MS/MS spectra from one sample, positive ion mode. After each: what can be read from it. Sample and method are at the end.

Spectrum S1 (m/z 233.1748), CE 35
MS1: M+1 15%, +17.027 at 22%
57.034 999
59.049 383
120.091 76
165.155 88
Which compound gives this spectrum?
Composition C12H25O4+; not identified further. Confidence 0.92. Observed at 8.6 min.
Candidates, with the chance of each: 0.05 3-[3-(3-prop-2-enoxypropoxy)propoxy]propan-1-ol, C=CCOCCCOCCCOCCCO as [M+H]+; 0.05 Tetrapropylene glycol, CC(O)COC(C)COC(C)COC(C)CO as [M+H-H2O]+; 0.04 CC=COC(C)COCC(C)OCC(C)O as [M+H]+ (in silico); 0.86 something else
Annotated peaks: 57.034 C3H5O+; 59.049 C3H7O+

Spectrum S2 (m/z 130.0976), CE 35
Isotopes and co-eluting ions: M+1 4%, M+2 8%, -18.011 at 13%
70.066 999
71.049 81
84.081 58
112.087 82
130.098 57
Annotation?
Composition C5H12N3O+; not identified further. May be an in-source fragment. Confidence 1.00. Observed at 8.7 min.
Annotated peaks: 70.066 C4H8N+; 71.049 C4H7O+; 112.087 C5H10N3+; 130.098 C5H12N3O+ precursor

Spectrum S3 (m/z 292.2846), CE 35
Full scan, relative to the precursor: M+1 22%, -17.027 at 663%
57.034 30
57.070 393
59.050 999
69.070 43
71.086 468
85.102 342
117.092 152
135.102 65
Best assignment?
C16H38NO3+; most likely C16H34O3 as [M+NH4]+. No structure assigned. Confidence 0.95. Observed at 8.6 min.
Annotated peaks: 57.070 C4H9+; 59.050 C3H7O+; 69.070 C5H9+; 71.086 C5H11+; 85.102 C6H13+; 117.092 C6H13O2+; 135.102 C6H15O3+

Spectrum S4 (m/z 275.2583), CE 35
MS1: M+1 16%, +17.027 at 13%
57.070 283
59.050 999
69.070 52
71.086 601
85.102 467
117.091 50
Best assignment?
C16H35O3+; most likely C16H34O3 as [M+H]+. No structure assigned. Confidence 0.99. Observed at 8.5 min.
Candidates for C16H34O3 [M+H]+, with the chance of each: 0.11 1-(1-decoxypropan-2-yloxy)propan-2-ol, CCCCCCCCCCOCC(C)OCC(C)O; 0.08 CC(C)CCCC(C)CCOCC(C)OCC(C)O (in silico); 0.81 something else
Annotated peaks: 57.070 C4H9+; 59.050 C3H7O+; 69.070 C5H9+; 71.086 C5H11+; 85.102 C6H13+; 117.091 C6H13O2+

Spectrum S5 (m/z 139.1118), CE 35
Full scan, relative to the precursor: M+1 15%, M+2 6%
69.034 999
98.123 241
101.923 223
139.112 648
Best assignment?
Composition C9H15O+; not identified further. Confidence 1.00. Observed at 8.6 min.
Candidates for C9H14O [M+H]+, with the chance of each: 0.34 Isophorone, CC1=CC(=O)CC(C)(C)C1; 0.66 something else
Annotated peaks: 69.034 C4H5O+; 139.112 C9H15O+ precursor

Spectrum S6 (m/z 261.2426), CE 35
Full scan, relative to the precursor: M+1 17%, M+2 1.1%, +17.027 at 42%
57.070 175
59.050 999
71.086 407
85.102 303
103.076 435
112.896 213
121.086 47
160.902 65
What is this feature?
C15H33O3+; most likely C15H32O3 as [M+H]+. No structure assigned. Confidence 0.97. Observed at 8.8 min.
Candidates for C15H32O3 [M+H]+, with the chance of each: 0.45 1-[2-(2-methoxyethoxy)ethoxy]decane, CCCCCCCCCCOCCOCCOC; 0.55 something else
Annotated peaks: 57.070 C4H9+; 59.050 C3H7O+; 71.086 C5H11+; 85.102 C6H13+; 103.076 C5H11O2+; 121.086 C5H13O3+

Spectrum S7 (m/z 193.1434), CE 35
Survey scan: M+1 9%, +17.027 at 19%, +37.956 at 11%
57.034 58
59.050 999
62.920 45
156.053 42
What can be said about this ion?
Composition C9H21O4+; not identified further. Confidence 0.98. Observed at 8.7 min.
Candidates for C9H20O4 [M+H]+, with the chance of each: 0.30 2-[2-(2-hydroxypropoxy)propoxy]propan-1-ol, CC(O)COC(C)COC(C)CO; 0.03 CC(CO)OCCCOCCCO (in silico); 0.67 something else
Annotated peaks: 57.034 C3H5O+; 59.050 C3H7O+

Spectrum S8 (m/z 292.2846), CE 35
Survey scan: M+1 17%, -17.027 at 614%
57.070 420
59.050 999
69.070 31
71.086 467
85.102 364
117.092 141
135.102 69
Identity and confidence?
C16H38NO3+; most likely C16H34O3 as [M+NH4]+. No structure assigned. Confidence 0.95. Observed at 8.8 min.
Annotated peaks: 57.070 C4H9+; 59.050 C3H7O+; 71.086 C5H11+; 85.102 C6H13+; 117.092 C6H13O2+; 135.102 C6H15O3+

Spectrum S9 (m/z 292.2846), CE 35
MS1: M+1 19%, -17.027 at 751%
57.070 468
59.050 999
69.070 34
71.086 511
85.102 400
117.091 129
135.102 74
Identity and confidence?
C16H38NO3+; most likely C16H34O3 as [M+NH4]+. No structure assigned. Confidence 0.95. Observed at 8.5 min.
Annotated peaks: 57.070 C4H9+; 59.050 C3H7O+; 71.086 C5H11+; 85.102 C6H13+; 117.091 C6H13O2+; 135.102 C6H15O3+

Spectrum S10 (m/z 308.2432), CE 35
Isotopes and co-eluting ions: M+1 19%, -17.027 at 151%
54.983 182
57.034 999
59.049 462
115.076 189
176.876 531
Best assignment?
Composition C15H34NO5+; not identified further. Another ion of the same compound would help confirm this. Confidence 0.95. Observed at 8.8 min.
Annotated peaks: 57.034 C3H5O+; 59.049 C3H7O+; 115.076 C6H11O2+

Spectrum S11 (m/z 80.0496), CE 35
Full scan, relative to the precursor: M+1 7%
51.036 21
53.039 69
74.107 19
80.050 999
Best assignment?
Composition C5H6N+; not identified further. Confidence 1.00. Observed at 8.8 min.
Annotated peaks: 53.039 C4H5+; 80.050 C5H6N+ precursor

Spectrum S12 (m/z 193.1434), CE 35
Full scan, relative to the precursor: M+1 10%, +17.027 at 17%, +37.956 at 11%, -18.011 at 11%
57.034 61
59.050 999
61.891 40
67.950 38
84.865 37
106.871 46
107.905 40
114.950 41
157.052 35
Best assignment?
Composition C9H21O4+; not identified further. Confidence 0.93. Observed at 8.6 min.
Candidates for C9H20O4 [M+H]+, with the chance of each: 0.26 2-[2-(2-hydroxypropoxy)propoxy]propan-1-ol, CC(O)COC(C)COC(C)CO; 0.04 CC(CO)OCCCOCCCO (in silico); 0.70 something else
Annotated peaks: 57.034 C3H5O+; 59.050 C3H7O+

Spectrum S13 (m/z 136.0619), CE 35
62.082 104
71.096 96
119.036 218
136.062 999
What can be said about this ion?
Composition C5H6N5+; not identified further. Confidence 1.00. Observed at 8.6 min.
Annotated peaks: 119.036 C5H3N4+; 136.062 C5H6N5+ precursor

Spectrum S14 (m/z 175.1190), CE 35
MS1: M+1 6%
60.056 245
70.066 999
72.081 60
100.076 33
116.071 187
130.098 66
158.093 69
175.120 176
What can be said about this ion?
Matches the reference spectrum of Arginine. Formula C6H14N4O2, ion [M+H]+, structure N=C(N)NCCCC(N)C(=O)O. Observed at 8.7 min.
Annotated peaks: 70.066 C4H8N+; 72.081 C4H10N+; 116.071 C5H10NO2+; 130.098 C5H12N3O+; 158.093 C6H12N3O2+; 175.120 C6H15N4O2+ precursor

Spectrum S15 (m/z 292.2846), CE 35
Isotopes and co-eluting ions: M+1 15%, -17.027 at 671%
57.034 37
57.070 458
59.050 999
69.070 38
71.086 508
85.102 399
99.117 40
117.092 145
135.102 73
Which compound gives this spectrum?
C16H38NO3+; most likely C16H34O3 as [M+NH4]+. No structure assigned. Confidence 0.95. Observed at 8.7 min.
Annotated peaks: 57.070 C4H9+; 59.050 C3H7O+; 71.086 C5H11+; 85.102 C6H13+; 99.117 C7H15+; 117.092 C6H13O2+; 135.102 C6H15O3+

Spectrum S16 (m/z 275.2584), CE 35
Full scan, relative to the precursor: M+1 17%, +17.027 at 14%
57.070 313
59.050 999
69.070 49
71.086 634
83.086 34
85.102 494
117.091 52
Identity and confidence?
C16H35O3+; most likely C16H34O3 as [M+H]+. No structure assigned. Confidence 0.99. Observed at 8.7 min.
Candidates for C16H34O3 [M+H]+, with the chance of each: 0.11 1-(1-decoxypropan-2-yloxy)propan-2-ol, CCCCCCCCCCOCC(C)OCC(C)O; 0.08 CC(C)CCCC(C)CCOCC(C)OCC(C)O (in silico); 0.81 something else
Annotated peaks: 57.070 C4H9+; 59.050 C3H7O+; 69.070 C5H9+; 71.086 C5H11+; 85.102 C6H13+; 117.091 C6H13O2+

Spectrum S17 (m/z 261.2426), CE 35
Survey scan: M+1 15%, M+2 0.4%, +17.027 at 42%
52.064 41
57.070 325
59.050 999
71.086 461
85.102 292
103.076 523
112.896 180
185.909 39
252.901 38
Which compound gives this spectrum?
C15H33O3+; most likely C15H32O3 as [M+H]+. No structure assigned. Class: Organooxygen compounds. Confidence 0.97. Observed at 8.6 min.
Candidates for C15H32O3 [M+H]+, with the chance of each: 0.45 1-[2-(2-methoxyethoxy)ethoxy]decane, CCCCCCCCCCOCCOCCOC; 0.55 something else
Annotated peaks: 57.070 C4H9+; 59.050 C3H7O+; 71.086 C5H11+; 85.102 C6H13+; 103.076 C5H11O2+

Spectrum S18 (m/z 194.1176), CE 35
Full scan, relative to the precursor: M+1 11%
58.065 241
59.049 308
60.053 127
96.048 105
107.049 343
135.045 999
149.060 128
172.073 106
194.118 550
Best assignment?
Composition C11H16NO2+; not identified further. Confidence 1.00. Observed at 8.5 min.
Candidates for C11H16NO2 [M]+, with the chance of each: 0.33 (4-carboxyphenyl)methyl-trimethylazanium, C[N+](C)(C)Cc1ccc(C(=O)O)cc1; 0.67 something else
Annotated peaks: 58.065 C3H8N+; 59.049 C3H7O+; 107.049 C7H7O+; 135.045 C8H7O2+; 149.060 C9H9O2+; 194.118 C11H16NO2+ precursor

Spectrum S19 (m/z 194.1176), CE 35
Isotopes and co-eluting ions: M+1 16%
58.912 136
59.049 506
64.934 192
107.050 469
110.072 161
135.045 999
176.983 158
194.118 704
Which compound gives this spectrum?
Composition C11H16NO2+; not identified further. Confidence 1.00. Observed at 8.7 min.
Candidates for C11H16NO2 [M]+, with the chance of each: 0.33 (4-carboxyphenyl)methyl-trimethylazanium, C[N+](C)(C)Cc1ccc(C(=O)O)cc1; 0.67 something else
Annotated peaks: 59.049 C3H7O+; 107.050 C7H7O+; 135.045 C8H7O2+; 194.118 C11H16NO2+ precursor

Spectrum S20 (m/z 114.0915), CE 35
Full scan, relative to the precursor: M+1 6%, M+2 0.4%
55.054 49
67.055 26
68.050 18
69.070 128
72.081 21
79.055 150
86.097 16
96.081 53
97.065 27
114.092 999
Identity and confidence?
Composition C6H12NO+; not identified further. Confidence 1.00. Observed at 8.5 min.
Annotated peaks: 55.054 C4H7+; 67.055 C5H7+; 68.050 C4H6N+; 69.070 C5H9+; 72.081 C4H10N+; 79.055 C6H7+; 86.097 C5H12N+; 96.081 C6H10N+; 97.065 C6H9O+; 114.092 C6H12NO+ precursor

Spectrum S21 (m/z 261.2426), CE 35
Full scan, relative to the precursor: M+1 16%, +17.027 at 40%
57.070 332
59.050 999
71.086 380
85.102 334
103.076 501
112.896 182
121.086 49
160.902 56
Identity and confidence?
C15H33O3+; most likely C15H32O3 as [M+H]+. No structure assigned. Confidence 0.97. Observed at 8.7 min.
Candidates for C15H32O3 [M+H]+, with the chance of each: 0.45 1-[2-(2-methoxyethoxy)ethoxy]decane, CCCCCCCCCCOCCOCCOC; 0.55 something else
Annotated peaks: 57.070 C4H9+; 59.050 C3H7O+; 71.086 C5H11+; 85.102 C6H13+; 103.076 C5H11O2+; 121.086 C5H13O3+

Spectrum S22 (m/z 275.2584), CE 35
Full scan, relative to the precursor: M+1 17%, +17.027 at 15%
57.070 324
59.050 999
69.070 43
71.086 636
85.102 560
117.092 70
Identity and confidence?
C16H35O3+; most likely C16H34O3 as [M+H]+. No structure assigned. Confidence 0.99. Observed at 8.8 min.
Candidates for C16H34O3 [M+H]+, with the chance of each: 0.11 1-(1-decoxypropan-2-yloxy)propan-2-ol, CCCCCCCCCCOCC(C)OCC(C)O; 0.08 CC(C)CCCC(C)CCOCC(C)OCC(C)O (in silico); 0.81 something else
Annotated peaks: 57.070 C4H9+; 59.050 C3H7O+; 69.070 C5H9+; 71.086 C5H11+; 85.102 C6H13+; 117.092 C6H13O2+

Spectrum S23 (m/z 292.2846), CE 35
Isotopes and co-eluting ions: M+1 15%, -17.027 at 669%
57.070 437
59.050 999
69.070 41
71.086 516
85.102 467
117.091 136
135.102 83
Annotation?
C16H38NO3+; most likely C16H34O3 as [M+NH4]+. No structure assigned. Confidence 0.95. Observed at 8.4 min.
Annotated peaks: 57.070 C4H9+; 59.050 C3H7O+; 69.070 C5H9+; 71.086 C5H11+; 85.102 C6H13+; 117.091 C6H13O2+; 135.102 C6H15O3+

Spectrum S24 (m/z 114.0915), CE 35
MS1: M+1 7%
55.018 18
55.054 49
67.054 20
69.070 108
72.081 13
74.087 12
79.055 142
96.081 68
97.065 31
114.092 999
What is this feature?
Composition C6H12NO+; not identified further. Confidence 1.00. Observed at 8.8 min.
Annotated peaks: 55.018 C3H3O+; 55.054 C4H7+; 67.054 C5H7+; 69.070 C5H9+; 72.081 C4H10N+; 79.055 C6H7+; 96.081 C6H10N+; 97.065 C6H9O+; 114.092 C6H12NO+ precursor

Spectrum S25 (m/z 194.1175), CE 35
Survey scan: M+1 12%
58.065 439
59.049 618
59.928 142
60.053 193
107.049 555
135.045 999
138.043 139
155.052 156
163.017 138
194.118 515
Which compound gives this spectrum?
Composition C11H16NO2+; not identified further. Confidence 1.00. Observed at 8.8 min.
Candidates for C11H16NO2 [M]+, with the chance of each: 0.33 (4-carboxyphenyl)methyl-trimethylazanium, C[N+](C)(C)Cc1ccc(C(=O)O)cc1; 0.67 something else
Annotated peaks: 58.065 C3H8N+; 59.049 C3H7O+; 107.049 C7H7O+; 135.045 C8H7O2+; 194.118 C11H16NO2+ precursor

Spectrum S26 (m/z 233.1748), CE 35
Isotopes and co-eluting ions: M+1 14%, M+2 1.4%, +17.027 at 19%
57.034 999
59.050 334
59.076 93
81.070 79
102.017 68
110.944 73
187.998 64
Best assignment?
Composition C12H25O4+; not identified further. Confidence 0.98. Observed at 8.5 min.
Candidates, with the chance of each: 0.05 C=CCOCC(C)OCC(C)OCC(C)O as [M+H]+; 0.05 Tetrapropylene glycol, CC(O)COC(C)COC(C)COC(C)CO as [M+H-H2O]+; 0.90 something else
Annotated peaks: 57.034 C3H5O+; 59.050 C3H7O+; 81.070 C6H9+

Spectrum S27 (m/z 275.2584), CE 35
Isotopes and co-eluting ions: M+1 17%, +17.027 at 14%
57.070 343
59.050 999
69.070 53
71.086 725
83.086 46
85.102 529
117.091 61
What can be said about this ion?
C16H35O3+; most likely C16H34O3 as [M+H]+. No structure assigned. Confidence 0.99. Observed at 8.8 min.
Candidates for C16H34O3 [M+H]+, with the chance of each: 0.11 1-(1-decoxypropan-2-yloxy)propan-2-ol, CCCCCCCCCCOCC(C)OCC(C)O; 0.08 CC(C)CCCC(C)CCOCC(C)OCC(C)O (in silico); 0.81 something else
Annotated peaks: 57.070 C4H9+; 59.050 C3H7O+; 69.070 C5H9+; 71.086 C5H11+; 83.086 C6H11+; 85.102 C6H13+; 117.091 C6H13O2+

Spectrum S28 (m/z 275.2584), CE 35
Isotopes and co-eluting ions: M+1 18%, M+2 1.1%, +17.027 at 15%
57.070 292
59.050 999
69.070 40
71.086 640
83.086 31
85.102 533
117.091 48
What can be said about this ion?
C16H35O3+; most likely C16H34O3 as [M+H]+. No structure assigned. Confidence 0.99. Observed at 8.6 min.
Candidates for C16H34O3 [M+H]+, with the chance of each: 0.11 1-(1-decoxypropan-2-yloxy)propan-2-ol, CCCCCCCCCCOCC(C)OCC(C)O; 0.08 CC(C)CCCC(C)CCOCC(C)OCC(C)O (in silico); 0.81 something else
Annotated peaks: 57.070 C4H9+; 59.050 C3H7O+; 69.070 C5H9+; 71.086 C5H11+; 85.102 C6H13+; 117.091 C6H13O2+

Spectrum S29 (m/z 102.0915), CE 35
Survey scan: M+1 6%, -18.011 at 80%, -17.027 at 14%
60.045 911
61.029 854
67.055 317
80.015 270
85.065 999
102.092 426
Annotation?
Composition C5H12NO+; not identified further. Confidence 1.00. Observed at 8.6 min.
Annotated peaks: 60.045 C2H6NO+; 67.055 C5H7+; 85.065 C5H9O+; 102.092 C5H12NO+ precursor

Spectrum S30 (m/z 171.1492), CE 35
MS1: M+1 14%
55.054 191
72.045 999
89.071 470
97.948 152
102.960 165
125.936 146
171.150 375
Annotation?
C9H19N2O+; most likely C9H18N2O as [M+H]+. No structure assigned. Confidence 0.96. Observed at 8.6 min.
Candidates for C9H18N2O [M+H]+, with the chance of each: 0.29 3-Cyclohexyl-1,1-dimethylurea, CN(C)C(=O)NC1CCCCC1; 0.04 N,N,4,4,6-pentamethyl-5,6-dihydro-1,3-oxazin-2-amine, CC1CC(C)(C)N=C(N(C)C)O1; 0.67 something else
Annotated peaks: 55.054 C4H7+; 72.045 C3H6NO+; 89.071 C3H9N2O+; 171.150 C9H19N2O+ precursor

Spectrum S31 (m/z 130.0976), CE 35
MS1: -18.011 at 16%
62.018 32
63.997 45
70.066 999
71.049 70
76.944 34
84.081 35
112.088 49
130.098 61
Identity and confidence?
Composition C5H12N3O+; not identified further. May be an in-source fragment. Confidence 1.00. Observed at 8.8 min.
Annotated peaks: 70.066 C4H8N+; 71.049 C4H7O+; 112.088 C5H10N3+; 130.098 C5H12N3O+ precursor

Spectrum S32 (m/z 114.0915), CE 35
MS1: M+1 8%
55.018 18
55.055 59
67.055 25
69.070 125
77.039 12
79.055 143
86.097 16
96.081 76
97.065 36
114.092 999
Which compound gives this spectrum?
Composition C6H12NO+; not identified further. Confidence 1.00. Observed at 8.7 min.
Annotated peaks: 55.018 C3H3O+; 55.055 C4H7+; 67.055 C5H7+; 69.070 C5H9+; 79.055 C6H7+; 86.097 C5H12N+; 96.081 C6H10N+; 97.065 C6H9O+; 114.092 C6H12NO+ precursor

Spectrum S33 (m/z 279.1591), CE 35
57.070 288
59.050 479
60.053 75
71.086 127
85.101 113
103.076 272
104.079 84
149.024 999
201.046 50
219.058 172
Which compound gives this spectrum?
Composition C16H23O4+; not identified further. Confidence 0.99. Observed at 8.7 min.
Candidates for C16H22O4 [M+H]+, with the chance of each: 0.21 Octyl hydrogen phthalate, CCCCCCCCOC(=O)c1ccccc1C(=O)O; 0.08 Diisobutyl phthalate, CC(C)COC(=O)c1ccccc1C(=O)OCC(C)C; 0.06 Dibutyl phthalate, CCCCOC(=O)c1ccccc1C(=O)OCCCC; 0.65 something else
Annotated peaks: 57.070 C4H9+; 59.050 C3H7O+; 71.086 C5H11+; 85.101 C6H13+; 103.076 C5H11O2+; 149.024 C8H5O3+

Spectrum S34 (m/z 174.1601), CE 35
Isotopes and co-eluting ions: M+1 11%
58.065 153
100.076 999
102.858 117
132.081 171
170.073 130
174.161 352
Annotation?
C8H20N3O+; most likely C8H19N3O as [M+H]+. No structure assigned. Confidence 0.95. Observed at 8.5 min.
Candidates for C8H19N3O [M+H]+, with the chance of each: 0.15 N-[3-(3-aminopropylamino)propyl]acetamide, CC(=O)NCCCNCCCN; 0.85 something else
Annotated peaks: 58.065 C3H8N+; 100.076 C5H10NO+; 174.161 C8H20N3O+ precursor

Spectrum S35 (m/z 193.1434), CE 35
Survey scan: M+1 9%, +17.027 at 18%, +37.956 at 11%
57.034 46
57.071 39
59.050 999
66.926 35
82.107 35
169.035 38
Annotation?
Composition C9H21O4+; not identified further. Class: Organooxygen compounds. Confidence 0.99. Observed at 8.8 min.
Candidates for C9H20O4 [M+H]+, with the chance of each: 0.30 3-[3-(3-hydroxypropoxy)propoxy]propan-1-ol, OCCCOCCCOCCCO; 0.11 2-[2-(2-hydroxypropoxy)propoxy]propan-1-ol, CC(O)COC(C)COC(C)CO; 0.05 CC(CO)OCCCOCCCO (in silico); 0.54 something else
Annotated peaks: 57.034 C3H5O+; 59.050 C3H7O+

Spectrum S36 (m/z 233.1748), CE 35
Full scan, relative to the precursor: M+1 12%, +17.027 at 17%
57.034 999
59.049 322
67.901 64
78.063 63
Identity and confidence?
Composition C12H25O4+; not identified further. Confidence 0.95. Observed at 8.6 min.
Candidates, with the chance of each: 0.05 Tetrapropylene glycol, CC(O)COC(C)COC(C)COC(C)CO as [M+H-H2O]+; 0.04 3-[3-(3-prop-2-enoxypropoxy)propoxy]propan-1-ol, C=CCOCCCOCCCOCCCO as [M+H]+; 0.04 CC=COC(C)COCC(C)OCC(C)O as [M+H]+ (in silico); 0.87 something else
Annotated peaks: 57.034 C3H5O+; 59.049 C3H7O+

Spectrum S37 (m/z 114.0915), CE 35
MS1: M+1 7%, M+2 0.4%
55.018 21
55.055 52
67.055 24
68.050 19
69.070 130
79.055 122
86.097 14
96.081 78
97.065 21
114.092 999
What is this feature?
Composition C6H12NO+; not identified further. Confidence 1.00. Observed at 8.6 min.
Annotated peaks: 55.018 C3H3O+; 55.055 C4H7+; 67.055 C5H7+; 68.050 C4H6N+; 69.070 C5H9+; 79.055 C6H7+; 86.097 C5H12N+; 96.081 C6H10N+; 97.065 C6H9O+; 114.092 C6H12NO+ precursor

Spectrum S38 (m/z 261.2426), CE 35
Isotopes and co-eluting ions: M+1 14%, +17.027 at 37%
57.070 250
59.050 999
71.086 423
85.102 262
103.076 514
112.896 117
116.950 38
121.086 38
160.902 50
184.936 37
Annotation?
C15H33O3+; most likely C15H32O3 as [M+H]+. No structure assigned. Confidence 0.97. Observed at 8.5 min.
Candidates for C15H32O3 [M+H]+, with the chance of each: 0.45 1-[2-(2-methoxyethoxy)ethoxy]decane, CCCCCCCCCCOCCOCCOC; 0.55 something else
Annotated peaks: 57.070 C4H9+; 59.050 C3H7O+; 71.086 C5H11+; 85.102 C6H13+; 103.076 C5H11O2+

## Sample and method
Source: Vibrio cholerae
Instrument: Thermo Fusion Orbitrap
Method: hilic pos
Strain: N16961 background
Material: bacterial cells
This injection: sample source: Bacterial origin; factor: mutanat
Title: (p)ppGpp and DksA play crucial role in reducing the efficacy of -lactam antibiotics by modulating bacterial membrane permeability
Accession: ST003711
